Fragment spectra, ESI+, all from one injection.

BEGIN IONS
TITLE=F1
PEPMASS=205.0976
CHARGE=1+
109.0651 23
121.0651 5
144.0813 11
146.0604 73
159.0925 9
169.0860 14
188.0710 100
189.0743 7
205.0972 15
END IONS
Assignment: Tentative: Tryptophan (C11H12N2O2, [M+H]+), NC(Cc1c[nH]c2ccccc12)C(=O)O, or a close isomer. The spectrum does not separate it from O=C(O)CNCc1c[nH]c2ccccc12. Eluted at 56 s.
Peak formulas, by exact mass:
m/z 144.0813 C10H10N+ (CH3NO2 lost)
m/z 146.0604 C9H8NO+ (C2H5NO lost)
m/z 159.0925 C10H11N2+ (CH2O2 lost)
m/z 188.0710 C11H10NO2+ (NH3 lost)
m/z 205.0972 C11H13N2O2+ (precursor)

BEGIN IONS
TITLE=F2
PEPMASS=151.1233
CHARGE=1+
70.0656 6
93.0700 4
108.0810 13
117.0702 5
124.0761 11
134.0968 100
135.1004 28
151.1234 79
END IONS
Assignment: The ion is C9H15N2+. Eluted at 51 s.
Peak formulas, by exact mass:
m/z 70.0656 C4H8N+ (C5H7N lost)
m/z 93.0700 C7H9+ (C2H6N2 lost)
m/z 108.0810 C7H10N+ (C2H5N lost)
m/z 134.0968 C9H12N+ (NH3 lost)
m/z 151.1234 C9H15N2+ (precursor)

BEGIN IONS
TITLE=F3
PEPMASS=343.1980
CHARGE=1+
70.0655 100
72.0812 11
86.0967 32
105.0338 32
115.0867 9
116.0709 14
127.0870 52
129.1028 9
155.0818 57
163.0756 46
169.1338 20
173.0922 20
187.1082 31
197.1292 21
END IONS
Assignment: Likely formula C15H26N4O5 ([M+H]+, ion C15H27N4O5+). Class: Polypeptides. Eluted at 49 s.
Peak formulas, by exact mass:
m/z 70.0655 C4H8N+
m/z 72.0812 C4H10N+
m/z 86.0967 C5H12N+
m/z 105.0338 C7H5O+
m/z 115.0867 C5H11N2O+
m/z 116.0709 C5H10NO2+
m/z 127.0870 C6H11N2O+
m/z 129.1028 C6H13N2O+
m/z 155.0818 C7H11N2O2+
m/z 163.0756 C10H11O2+
m/z 169.1338 C9H17N2O+
m/z 173.0922 C7H13N2O3+
m/z 187.1082 C8H15N2O3+
m/z 197.1292 C10H17N2O2+

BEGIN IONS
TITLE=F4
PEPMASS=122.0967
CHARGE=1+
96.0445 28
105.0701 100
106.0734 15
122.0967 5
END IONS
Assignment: The ion is C8H12N+. Eluted at 43 s.
Peak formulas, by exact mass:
m/z 105.0701 C8H9+ (NH3 lost)
m/z 122.0967 C8H12N+ (precursor)

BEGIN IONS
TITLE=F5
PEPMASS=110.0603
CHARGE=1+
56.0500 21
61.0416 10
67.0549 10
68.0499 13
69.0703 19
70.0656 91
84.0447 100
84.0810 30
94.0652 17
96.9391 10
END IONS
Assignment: The ion is C6H8NO+. Eluted at 43 s.
Peak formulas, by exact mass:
m/z 56.0500 C3H6N+ (C3H2O lost)
m/z 67.0549 C5H7+ (HNCO lost)
m/z 68.0499 C4H6N+ (C2H2O lost)
m/z 84.0447 C4H6NO+ (C2H2 lost)

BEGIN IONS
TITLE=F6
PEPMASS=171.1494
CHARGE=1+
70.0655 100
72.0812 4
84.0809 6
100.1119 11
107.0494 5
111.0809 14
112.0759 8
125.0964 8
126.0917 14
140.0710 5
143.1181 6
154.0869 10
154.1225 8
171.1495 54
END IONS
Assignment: Likely formula C9H18N2O ([M+H]+, ion C9H19N2O+). Class: Carboxylic acids and derivatives. Eluted at 50 s.
Peak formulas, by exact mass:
m/z 70.0655 C4H8N+
m/z 72.0812 C4H10N+ (C5H9NO lost)
m/z 84.0809 C5H10N+ (C4H9NO lost)
m/z 100.1119 C6H14N+ (C3H5NO lost)
m/z 111.0809 C7H11O+ (C2H8N2 lost)
m/z 112.0759 C6H10NO+ (C3H9N lost)
m/z 125.0964 C8H13O+ (CH6N2 lost)
m/z 126.0917 C7H12NO+ (C2H7N lost)
m/z 143.1181 C7H15N2O+ (C2H4 lost)
m/z 154.1225 C9H16NO+ (NH3 lost)
m/z 171.1495 C9H19N2O+ (precursor)

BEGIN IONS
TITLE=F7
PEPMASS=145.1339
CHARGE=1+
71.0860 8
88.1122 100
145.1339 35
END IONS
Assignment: Likely formula C7H16N2O ([M+H]+, ion C7H17N2O+). Class: Carboxylic acids and derivatives. Eluted at 54 s.
Peak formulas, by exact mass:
m/z 71.0860 C5H11+ (C2H6N2O lost)
m/z 88.1122 C5H14N+ (C2H3NO lost)
m/z 145.1339 C7H17N2O+ (precursor)

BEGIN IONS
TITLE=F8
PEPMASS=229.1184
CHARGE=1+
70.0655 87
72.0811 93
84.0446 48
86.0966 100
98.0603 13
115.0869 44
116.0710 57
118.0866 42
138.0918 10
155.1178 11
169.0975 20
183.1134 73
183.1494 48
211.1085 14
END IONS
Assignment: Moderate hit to Pyroglutamylvaline, CC(C)C(NC(=O)C1CCC(=O)N1)C(=O)O; C10H16N2O4 as [M+H]+. The formula is firmer than the structure. Compound class: Organic acids and derivatives > Carboxylic acids and derivatives. Eluted at 58 s.
Peak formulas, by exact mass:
m/z 70.0655 C4H8N+
m/z 72.0811 C4H10N+
m/z 84.0446 C4H6NO+
m/z 86.0966 C5H12N+
m/z 116.0710 C5H10NO2+
m/z 118.0866 C5H12NO2+
m/z 138.0918 C8H12NO+ (C2H5NO3 lost)
m/z 155.1178 C8H15N2O+ (C2H2O3 lost)
m/z 183.1134 C9H15N2O2+ (CH2O2 lost)
m/z 211.1085 C10H15N2O3+ (H2O lost)

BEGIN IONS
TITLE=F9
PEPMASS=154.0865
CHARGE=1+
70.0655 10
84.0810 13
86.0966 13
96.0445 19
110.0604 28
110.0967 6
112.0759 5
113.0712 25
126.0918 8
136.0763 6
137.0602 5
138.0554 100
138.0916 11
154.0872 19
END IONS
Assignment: The ion is C8H12NO2+. Eluted at 46 s.
Peak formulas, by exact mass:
m/z 70.0655 C4H8N+ (C4H4O2 lost)
m/z 84.0810 C5H10N+ (C3H2O2 lost)
m/z 96.0445 C5H6NO+ (C3H6O lost)
m/z 110.0604 C6H8NO+ (C2H4O lost)
m/z 110.0967 C7H12N+ (CO2 lost)
m/z 112.0759 C6H10NO+ (C2H2O lost)
m/z 126.0918 C7H12NO+ (CO lost)
m/z 136.0763 C8H10NO+ (H2O lost)
m/z 137.0602 C8H9O2+ (NH3 lost)
m/z 138.0554 C7H8NO2+ (CH4 lost)
m/z 154.0872 C8H12NO2+ (precursor)

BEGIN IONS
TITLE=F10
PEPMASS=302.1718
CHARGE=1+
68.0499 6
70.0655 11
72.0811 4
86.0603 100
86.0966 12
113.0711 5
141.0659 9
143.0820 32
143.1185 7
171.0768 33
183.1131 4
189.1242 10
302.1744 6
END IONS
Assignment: Likely formula C13H23N3O5 ([M+H]+, ion C13H24N3O5+). Eluted at 57 s.
Structure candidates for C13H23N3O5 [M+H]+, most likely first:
0.10 CC(C)CC(NC(=O)CNC(=O)C1CC(O)CN1)C(=O)O (in silico)
0.06 CCC(C)C(NC(=O)CNC(=O)C1CC(O)CN1)C(=O)O (in silico)
0.84 not listed
Peak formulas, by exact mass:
m/z 68.0499 C4H6N+
m/z 70.0655 C4H8N+
m/z 72.0811 C4H10N+
m/z 86.0603 C4H8NO+
m/z 86.0966 C5H12N+
m/z 113.0711 C5H9N2O+
m/z 141.0659 C6H9N2O2+
m/z 143.0820 C6H11N2O2+
m/z 143.1185 C7H15N2O+
m/z 171.0768 C7H11N2O3+
m/z 183.1131 C9H15N2O2+
m/z 189.1242 C8H17N2O3+
m/z 302.1744 C13H24N3O5+ (precursor)

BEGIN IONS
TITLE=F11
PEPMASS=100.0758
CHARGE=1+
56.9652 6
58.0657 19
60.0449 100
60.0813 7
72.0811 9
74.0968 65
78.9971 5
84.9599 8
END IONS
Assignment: The ion is C5H10NO+. Eluted at 41 s.
Peak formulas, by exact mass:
m/z 58.0657 C3H8N+ (C2H2O lost)
m/z 60.0449 C2H6NO+ (C3H4 lost)
m/z 72.0811 C4H10N+ (CO lost)

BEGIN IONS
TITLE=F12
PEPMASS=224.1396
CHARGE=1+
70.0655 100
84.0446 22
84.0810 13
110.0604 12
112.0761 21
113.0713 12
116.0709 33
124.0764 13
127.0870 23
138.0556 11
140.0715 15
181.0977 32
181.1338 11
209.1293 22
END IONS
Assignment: The ion is C11H18N3O2+. Eluted at 46 s.
Peak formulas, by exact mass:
m/z 70.0655 C4H8N+
m/z 84.0446 C4H6NO+
m/z 84.0810 C5H10N+
m/z 110.0604 C6H8NO+
m/z 112.0761 C6H10NO+
m/z 113.0713 C5H9N2O+
m/z 116.0709 C5H10NO2+
m/z 124.0764 C7H10NO+
m/z 127.0870 C6H11N2O+ (C5H7NO lost)
m/z 138.0556 C7H8NO2+ (C4H10N2 lost)
m/z 140.0715 C7H10NO2+ (C4H8N2 lost)
m/z 181.0977 C9H13N2O2+ (C2H5N lost)
m/z 181.1338 C10H17N2O+ (HNCO lost)

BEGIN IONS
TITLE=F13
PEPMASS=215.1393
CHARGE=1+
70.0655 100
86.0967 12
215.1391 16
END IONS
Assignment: Formula C10H18N2O3, ion [M+H]+. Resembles H-Pro-Val-OH (C(=O)(O)C(NC(=O)C1CCCN1)C(C)C) but not peak for peak; possibly an isomer. Eluted at 48 s.
Peak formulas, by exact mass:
m/z 70.0655 C4H8N+
m/z 86.0967 C5H12N+
m/z 215.1391 C10H19N2O3+ (precursor)

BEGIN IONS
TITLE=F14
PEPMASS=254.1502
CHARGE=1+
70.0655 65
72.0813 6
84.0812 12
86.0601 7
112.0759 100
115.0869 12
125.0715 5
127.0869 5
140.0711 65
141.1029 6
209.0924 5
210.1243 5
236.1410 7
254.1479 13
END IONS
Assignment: Likely formula C12H19N3O3 ([M+H]+, ion C12H20N3O3+). Eluted at 42 s.
Structure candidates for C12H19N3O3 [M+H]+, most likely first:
0.49 CC(=O)N1CCCC1C(=O)N1CCCC1C(N)=O
0.03 CC=C(NC(=O)C1CCCN1C(C)=O)C(=O)NC
0.48 not listed
Peak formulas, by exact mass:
m/z 70.0655 C4H8N+
m/z 72.0813 C4H10N+
m/z 84.0812 C5H10N+
m/z 86.0601 C4H8NO+
m/z 112.0759 C6H10NO+
m/z 115.0869 C5H11N2O+
m/z 125.0715 C6H9N2O+
m/z 127.0869 C6H11N2O+
m/z 140.0711 C7H10NO2+
m/z 141.1029 C7H13N2O+
m/z 209.0924 C10H13N2O3+ (C2H7N lost)
m/z 210.1243 C10H16N3O2+ (C2H4O lost)
m/z 254.1479 C12H20N3O3+ (precursor)

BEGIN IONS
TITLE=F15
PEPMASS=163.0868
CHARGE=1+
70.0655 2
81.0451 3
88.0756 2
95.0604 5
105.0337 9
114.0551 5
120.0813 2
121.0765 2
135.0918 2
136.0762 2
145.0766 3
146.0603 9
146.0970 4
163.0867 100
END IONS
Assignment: The ion is C9H11N2O+. Eluted at 43 s.
Peak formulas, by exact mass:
m/z 70.0655 C4H8N+ (C5H3NO lost)
m/z 81.0451 C4H5N2+ (C5H6O lost)
m/z 95.0604 C5H7N2+ (C4H4O lost)
m/z 105.0337 C7H5O+ (C2H6N2 lost)
m/z 120.0813 C8H10N+ (HNCO lost)
m/z 121.0765 C7H9N2+ (C2H2O lost)
m/z 135.0918 C8H11N2+ (CO lost)
m/z 136.0762 C8H10NO+ (HCN lost)
m/z 145.0766 C9H9N2+ (H2O lost)
m/z 146.0603 C9H8NO+ (NH3 lost)
m/z 163.0867 C9H11N2O+ (precursor)

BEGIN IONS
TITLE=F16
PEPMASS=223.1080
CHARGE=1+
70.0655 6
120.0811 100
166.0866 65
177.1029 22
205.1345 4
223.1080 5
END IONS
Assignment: Neutral formula C11H14N2O3 ([M+H]+); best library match Glycyl-L-phenylalanine, SMILES NCC(=O)NC(Cc1ccccc1)C(=O)O. Class: Organic acids and derivatives / Carboxylic acids and derivatives. Eluted at 53 s.
Peak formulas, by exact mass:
m/z 120.0811 C8H10N+ phenylalanine immonium
m/z 166.0866 C9H12NO2+ (piece *NC(Cc1ccccc1)C(=O)O)
m/z 177.1029 C10H13N2O+ (CH2O2 lost)
m/z 223.1080 C11H15N2O3+ (precursor)

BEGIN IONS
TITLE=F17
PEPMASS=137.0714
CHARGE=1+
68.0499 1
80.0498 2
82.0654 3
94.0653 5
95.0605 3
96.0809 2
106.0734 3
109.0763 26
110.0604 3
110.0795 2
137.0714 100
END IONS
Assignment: The ion is C7H9N2O+. Eluted at 51 s.
Peak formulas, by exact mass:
m/z 68.0499 C4H6N+ (C3H3NO lost)
m/z 80.0498 C5H6N+ (C2H3NO lost)
m/z 82.0654 C5H8N+ (C2HNO lost)
m/z 94.0653 C6H8N+ (HNCO lost)
m/z 95.0605 C5H7N2+ (C2H2O lost)
m/z 109.0763 C6H9N2+ (CO lost)
m/z 110.0604 C6H8NO+ (HCN lost)
m/z 137.0714 C7H9N2O+ (precursor)

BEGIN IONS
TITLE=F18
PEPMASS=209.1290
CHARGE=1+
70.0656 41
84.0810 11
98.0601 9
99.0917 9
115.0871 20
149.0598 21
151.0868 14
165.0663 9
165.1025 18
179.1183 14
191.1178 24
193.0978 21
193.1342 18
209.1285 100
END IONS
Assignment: Best ion formula, uncertain: C11H17N2O2+. Eluted at 41 s.
Peak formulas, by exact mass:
m/z 70.0656 C4H8N+
m/z 84.0810 C5H10N+
m/z 98.0601 C5H8NO+
m/z 99.0917 C5H11N2+
m/z 115.0871 C5H11N2O+ (C6H6O lost)
m/z 149.0598 C9H9O2+ (C2H8N2 lost)
m/z 151.0868 C8H11N2O+ (C3H6O lost)
m/z 165.0663 C8H9N2O2+ (C3H8 lost)
m/z 165.1025 C9H13N2O+ (C2H4O lost)
m/z 179.1183 C10H15N2O+ (CH2O lost)
m/z 191.1178 C11H15N2O+ (H2O lost)
m/z 193.0978 C10H13N2O2+ (CH4 lost)
m/z 209.1285 C11H17N2O2+ (precursor)

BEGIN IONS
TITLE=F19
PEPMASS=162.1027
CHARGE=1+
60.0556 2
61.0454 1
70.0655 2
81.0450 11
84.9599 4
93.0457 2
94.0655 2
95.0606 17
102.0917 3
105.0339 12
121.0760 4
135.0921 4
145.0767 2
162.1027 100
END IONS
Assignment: The ion is C9H12N3+. Eluted at 49 s.
Peak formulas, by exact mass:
m/z 70.0655 C4H8N+ (C5H4N2 lost)
m/z 81.0450 C4H5N2+ (C5H7N lost)
m/z 93.0457 C5H5N2+ (C4H7N lost)
m/z 94.0655 C6H8N+ (C3H4N2 lost)
m/z 95.0606 C5H7N2+ (C4H5N lost)
m/z 121.0760 C7H9N2+ (C2H3N lost)
m/z 135.0921 C8H11N2+ (HCN lost)
m/z 145.0767 C9H9N2+ (NH3 lost)
m/z 162.1027 C9H12N3+ (precursor)

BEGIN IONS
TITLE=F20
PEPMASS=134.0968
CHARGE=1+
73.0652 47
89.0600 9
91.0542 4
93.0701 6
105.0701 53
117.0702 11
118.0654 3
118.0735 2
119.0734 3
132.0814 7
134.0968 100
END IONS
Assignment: The ion is C9H12N+. Eluted at 52 s.
Peak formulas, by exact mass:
m/z 91.0542 C7H7+ (C2H5N lost)
m/z 93.0701 C7H9+ (C2H3N lost)
m/z 105.0701 C8H9+ (CH3N lost)
m/z 117.0702 C9H9+ (NH3 lost)
m/z 118.0654 C8H8N+ (CH4 lost)
m/z 134.0968 C9H12N+ (precursor)

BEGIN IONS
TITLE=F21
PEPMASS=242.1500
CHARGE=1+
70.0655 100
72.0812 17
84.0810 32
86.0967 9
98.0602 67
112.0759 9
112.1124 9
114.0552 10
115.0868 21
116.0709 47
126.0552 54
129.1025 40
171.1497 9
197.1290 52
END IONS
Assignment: The ion is C11H20N3O3+. Class: Carboxylic acids and derivatives. Eluted at 54 s.
Peak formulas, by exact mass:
m/z 70.0655 C4H8N+
m/z 72.0812 C4H10N+
m/z 84.0810 C5H10N+
m/z 86.0967 C5H12N+
m/z 98.0602 C5H8NO+
m/z 112.0759 C6H10NO+
m/z 112.1124 C7H14N+
m/z 114.0552 C5H8NO2+
m/z 115.0868 C5H11N2O+
m/z 116.0709 C5H10NO2+
m/z 126.0552 C6H8NO2+
m/z 129.1025 C6H13N2O+
m/z 171.1497 C9H19N2O+ (C2HNO2 lost)
m/z 197.1290 C10H17N2O2+ (CH3NO lost)

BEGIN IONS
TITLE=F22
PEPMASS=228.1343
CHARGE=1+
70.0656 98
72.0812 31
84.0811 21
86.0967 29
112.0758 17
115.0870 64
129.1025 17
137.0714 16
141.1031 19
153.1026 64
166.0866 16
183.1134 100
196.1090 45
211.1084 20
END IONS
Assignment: Likely formula C10H17N3O3 ([M+H]+, ion C10H18N3O3+). Eluted at 51 s.
Peak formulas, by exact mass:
m/z 70.0656 C4H8N+
m/z 72.0812 C4H10N+
m/z 84.0811 C5H10N+
m/z 86.0967 C5H12N+
m/z 112.0758 C6H10NO+
m/z 115.0870 C5H11N2O+
m/z 129.1025 C6H13N2O+ (C4H5NO2 lost)
m/z 137.0714 C7H9N2O+ (C3H9NO2 lost)
m/z 141.1031 C7H13N2O+ (C3H5NO2 lost)
m/z 153.1026 C8H13N2O+ (C2H5NO2 lost)
m/z 166.0866 C9H12NO2+ (CH6N2O lost)
m/z 183.1134 C9H15N2O2+ (CH3NO lost)
m/z 196.1090 C9H14N3O2+ (CH4O lost)
m/z 211.1084 C10H15N2O3+ (NH3 lost)

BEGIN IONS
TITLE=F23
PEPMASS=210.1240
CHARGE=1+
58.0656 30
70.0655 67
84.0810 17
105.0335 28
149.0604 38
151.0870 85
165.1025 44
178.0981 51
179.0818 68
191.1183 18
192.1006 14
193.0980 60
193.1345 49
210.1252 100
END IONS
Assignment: The ion is C10H16N3O2+. Eluted at 48 s.
Peak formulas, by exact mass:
m/z 58.0656 C3H8N+
m/z 70.0655 C4H8N+
m/z 84.0810 C5H10N+
m/z 105.0335 C7H5O+
m/z 149.0604 C9H9O2+ (CH7N3 lost)
m/z 151.0870 C8H11N2O+ (C2H5NO lost)
m/z 165.1025 C9H13N2O+ (CH3NO lost)
m/z 178.0981 C9H12N3O+ (CH4O lost)
m/z 179.0818 C9H11N2O2+ (CH5N lost)
m/z 193.0980 C10H13N2O2+ (NH3 lost)
m/z 210.1252 C10H16N3O2+ (precursor)

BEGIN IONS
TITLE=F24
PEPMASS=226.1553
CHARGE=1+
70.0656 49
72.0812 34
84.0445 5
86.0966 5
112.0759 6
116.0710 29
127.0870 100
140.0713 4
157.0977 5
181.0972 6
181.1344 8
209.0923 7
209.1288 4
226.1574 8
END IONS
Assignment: The ion is C11H20N3O2+. Eluted at 40 s.
Peak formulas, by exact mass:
m/z 70.0656 C4H8N+
m/z 72.0812 C4H10N+
m/z 84.0445 C4H6NO+
m/z 86.0966 C5H12N+
m/z 112.0759 C6H10NO+
m/z 116.0710 C5H10NO2+
m/z 127.0870 C6H11N2O+ (C5H9NO lost)
m/z 140.0713 C7H10NO2+ (C4H10N2 lost)
m/z 157.0977 C7H13N2O2+ (C4H7N lost)
m/z 181.0972 C9H13N2O2+ (C2H7N lost)
m/z 181.1344 C10H17N2O+ (CH3NO lost)
m/z 209.1288 C11H17N2O2+ (NH3 lost)
m/z 226.1574 C11H20N3O2+ (precursor)

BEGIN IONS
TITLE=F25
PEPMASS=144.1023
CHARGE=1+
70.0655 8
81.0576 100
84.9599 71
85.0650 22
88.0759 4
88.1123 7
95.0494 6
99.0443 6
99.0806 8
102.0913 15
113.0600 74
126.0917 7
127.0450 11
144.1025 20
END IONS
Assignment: The ion is C7H14NO2+. Eluted at 50 s.
Peak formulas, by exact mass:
m/z 70.0655 C4H8N+ (C3H6O2 lost)
m/z 85.0650 C5H9O+ (C2H5NO lost)
m/z 88.0759 C4H10NO+ (C3H4O lost)
m/z 88.1123 C5H14N+ (C2O2 lost)
m/z 95.0494 C6H7O+ (CH7NO lost)
m/z 99.0443 C5H7O2+ (C2H7N lost)
m/z 99.0806 C6H11O+ (CH3NO lost)
m/z 102.0913 C5H12NO+ (C2H2O lost)
m/z 113.0600 C6H9O2+ (CH5N lost)
m/z 126.0917 C7H12NO+ (H2O lost)
m/z 144.1025 C7H14NO2+ (precursor)

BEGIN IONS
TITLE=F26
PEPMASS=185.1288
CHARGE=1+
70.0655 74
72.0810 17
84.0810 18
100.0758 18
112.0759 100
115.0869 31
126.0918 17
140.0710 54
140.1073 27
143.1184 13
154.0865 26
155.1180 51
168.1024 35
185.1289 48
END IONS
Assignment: The ion is C9H17N2O2+. Eluted at 43 s.
Peak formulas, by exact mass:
m/z 70.0655 C4H8N+
m/z 72.0810 C4H10N+
m/z 84.0810 C5H10N+
m/z 100.0758 C5H10NO+ (C4H7NO lost)
m/z 112.0759 C6H10NO+ (C3H7NO lost)
m/z 115.0869 C5H11N2O+ (C4H6O lost)
m/z 126.0918 C7H12NO+ (C2H5NO lost)
m/z 140.0710 C7H10NO2+ (C2H7N lost)
m/z 140.1073 C8H14NO+ (CH3NO lost)
m/z 143.1184 C7H15N2O+ (C2H2O lost)
m/z 154.0865 C8H12NO2+ (CH5N lost)
m/z 155.1180 C8H15N2O+ (CH2O lost)
m/z 168.1024 C9H14NO2+ (NH3 lost)
m/z 185.1289 C9H17N2O2+ (precursor)

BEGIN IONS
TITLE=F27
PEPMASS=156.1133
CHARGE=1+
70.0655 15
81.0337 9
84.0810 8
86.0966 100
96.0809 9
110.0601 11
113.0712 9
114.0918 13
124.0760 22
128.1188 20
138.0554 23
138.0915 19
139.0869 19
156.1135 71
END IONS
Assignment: The ion is C7H14N3O+. Eluted at 50 s.
Peak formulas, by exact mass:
m/z 70.0655 C4H8N+ (C3H6N2O lost)
m/z 81.0337 C5H5O+ (C2H9N3 lost)
m/z 84.0810 C5H10N+ (C2H4N2O lost)
m/z 86.0966 C5H12N+ (C2H2N2O lost)
m/z 96.0809 C6H10N+ (CH4N2O lost)
m/z 110.0601 C6H8NO+ (CH6N2 lost)
m/z 113.0712 C5H9N2O+ (C2H5N lost)
m/z 114.0918 C6H12NO+ (CH2N2 lost)
m/z 128.1188 C6H14N3+ (CO lost)
m/z 139.0869 C7H11N2O+ (NH3 lost)
m/z 156.1135 C7H14N3O+ (precursor)

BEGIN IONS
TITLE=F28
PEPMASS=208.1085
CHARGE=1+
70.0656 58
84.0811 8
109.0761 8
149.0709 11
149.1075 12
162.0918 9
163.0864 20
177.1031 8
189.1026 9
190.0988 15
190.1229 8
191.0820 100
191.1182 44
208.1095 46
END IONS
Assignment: The ion is C10H14N3O2+. Eluted at 42 s.
Peak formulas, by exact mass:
m/z 70.0656 C4H8N+
m/z 84.0811 C5H10N+
m/z 109.0761 C6H9N2+ (C4H5NO2 lost)
m/z 149.0709 C8H9N2O+ (C2H5NO lost)
m/z 149.1075 C9H13N2+ (CHNO2 lost)
m/z 163.0864 C9H11N2O+ (CH3NO lost)
m/z 190.0988 C10H12N3O+ (H2O lost)
m/z 191.0820 C10H11N2O2+ (NH3 lost)
m/z 208.1095 C10H14N3O2+ (precursor)

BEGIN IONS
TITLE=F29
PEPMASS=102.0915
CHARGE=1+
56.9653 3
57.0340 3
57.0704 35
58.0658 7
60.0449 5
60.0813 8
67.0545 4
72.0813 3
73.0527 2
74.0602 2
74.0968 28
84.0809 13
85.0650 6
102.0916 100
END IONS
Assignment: The ion is C5H12NO+. Eluted at 47 s.
Peak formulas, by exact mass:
m/z 57.0340 C3H5O+ (C2H7N lost)
m/z 57.0704 C4H9+ (CH3NO lost)
m/z 58.0658 C3H8N+ (C2H4O lost)
m/z 60.0449 C2H6NO+ (C3H6 lost)
m/z 60.0813 C3H10N+ (C2H2O lost)
m/z 67.0545 C5H7+ (H2O + NH3 lost)
m/z 72.0813 C4H10N+ (CH2O lost)
m/z 74.0602 C3H8NO+ (C2H4 lost)
m/z 74.0968 C4H12N+ (CO lost)
m/z 84.0809 C5H10N+ (H2O lost)
m/z 85.0650 C5H9O+ (NH3 lost)
m/z 102.0916 C5H12NO+ (precursor)

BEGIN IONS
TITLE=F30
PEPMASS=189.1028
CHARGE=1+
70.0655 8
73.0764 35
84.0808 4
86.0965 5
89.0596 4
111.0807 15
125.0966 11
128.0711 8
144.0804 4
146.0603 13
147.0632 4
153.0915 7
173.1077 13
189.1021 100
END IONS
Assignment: The ion is C11H13N2O+. Eluted at 55 s.
Peak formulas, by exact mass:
m/z 70.0655 C4H8N+
m/z 73.0764 C3H9N2+
m/z 84.0808 C5H10N+
m/z 111.0807 C7H11O+ (C4H2N2 lost)
m/z 144.0804 C10H10N+ (CH3NO lost)
m/z 146.0603 C9H8NO+ (C2H5N lost)
m/z 189.1021 C11H13N2O+ (precursor)

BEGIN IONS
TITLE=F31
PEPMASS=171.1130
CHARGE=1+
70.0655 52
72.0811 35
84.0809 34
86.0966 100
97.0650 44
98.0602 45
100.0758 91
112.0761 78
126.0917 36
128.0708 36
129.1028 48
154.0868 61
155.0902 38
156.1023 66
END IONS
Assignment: The ion is C8H15N2O2+. Eluted at 54 s.
Peak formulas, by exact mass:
m/z 70.0655 C4H8N+
m/z 72.0811 C4H10N+ (C4H5NO2 lost)
m/z 84.0809 C5H10N+ (C3H5NO2 lost)
m/z 86.0966 C5H12N+ (C3H3NO2 lost)
m/z 97.0650 C6H9O+ (C2H6N2O lost)
m/z 98.0602 C5H8NO+ (C3H7NO lost)
m/z 100.0758 C5H10NO+ (C3H5NO lost)
m/z 112.0761 C6H10NO+ (C2H5NO lost)
m/z 126.0917 C7H12NO+ (CH3NO lost)
m/z 128.0708 C6H10NO2+ (C2H5N lost)
m/z 129.1028 C6H13N2O+ (C2H2O lost)
m/z 154.0868 C8H12NO2+ (NH3 lost)

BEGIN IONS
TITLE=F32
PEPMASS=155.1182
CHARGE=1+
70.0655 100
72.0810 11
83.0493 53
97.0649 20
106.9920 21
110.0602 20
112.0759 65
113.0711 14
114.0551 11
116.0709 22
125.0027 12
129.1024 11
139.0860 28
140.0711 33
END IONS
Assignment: The ion is C8H15N2O+. Eluted at 41 s.
Peak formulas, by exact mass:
m/z 70.0655 C4H8N+ (C4H7NO lost)
m/z 72.0810 C4H10N+ (C4H5NO lost)
m/z 83.0493 C5H7O+ (C3H8N2 lost)
m/z 97.0649 C6H9O+ (C2H6N2 lost)
m/z 110.0602 C6H8NO+ (C2H7N lost)
m/z 112.0759 C6H10NO+ (C2H5N lost)
m/z 113.0711 C5H9N2O+ (C3H6 lost)
m/z 129.1024 C6H13N2O+ (C2H2 lost)
m/z 139.0860 C7H11N2O+ (CH4 lost)

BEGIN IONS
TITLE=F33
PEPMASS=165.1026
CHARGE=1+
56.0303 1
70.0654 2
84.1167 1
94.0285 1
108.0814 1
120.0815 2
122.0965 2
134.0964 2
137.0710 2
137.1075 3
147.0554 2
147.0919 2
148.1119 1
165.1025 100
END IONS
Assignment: The ion is C9H13N2O+. May be an in-source fragment. Eluted at 48 s.
Peak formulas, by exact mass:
m/z 70.0654 C4H8N+ (C5H5NO lost)
m/z 94.0285 C5H4NO+ (C4H9N lost)
m/z 108.0814 C7H10N+ (C2H3NO lost)
m/z 120.0815 C8H10N+ (CH3NO lost)
m/z 122.0965 C8H12N+ (HNCO lost)
m/z 137.0710 C7H9N2O+ (C2H4 lost)
m/z 137.1075 C8H13N2+ (CO lost)
m/z 147.0919 C9H11N2+ (H2O lost)
m/z 165.1025 C9H13N2O+ (precursor)

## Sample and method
Organism or sample type: Homo sapiens
MS platform: Q Exactive
Sample: treatment: peroxymonosulfate bleaching; material: tooth crown (enamel and dentin); method: C18 LC-MS/MS positive mode DDA, Q Exactive
Title: phase 3 300 human teeth samples
Keywords: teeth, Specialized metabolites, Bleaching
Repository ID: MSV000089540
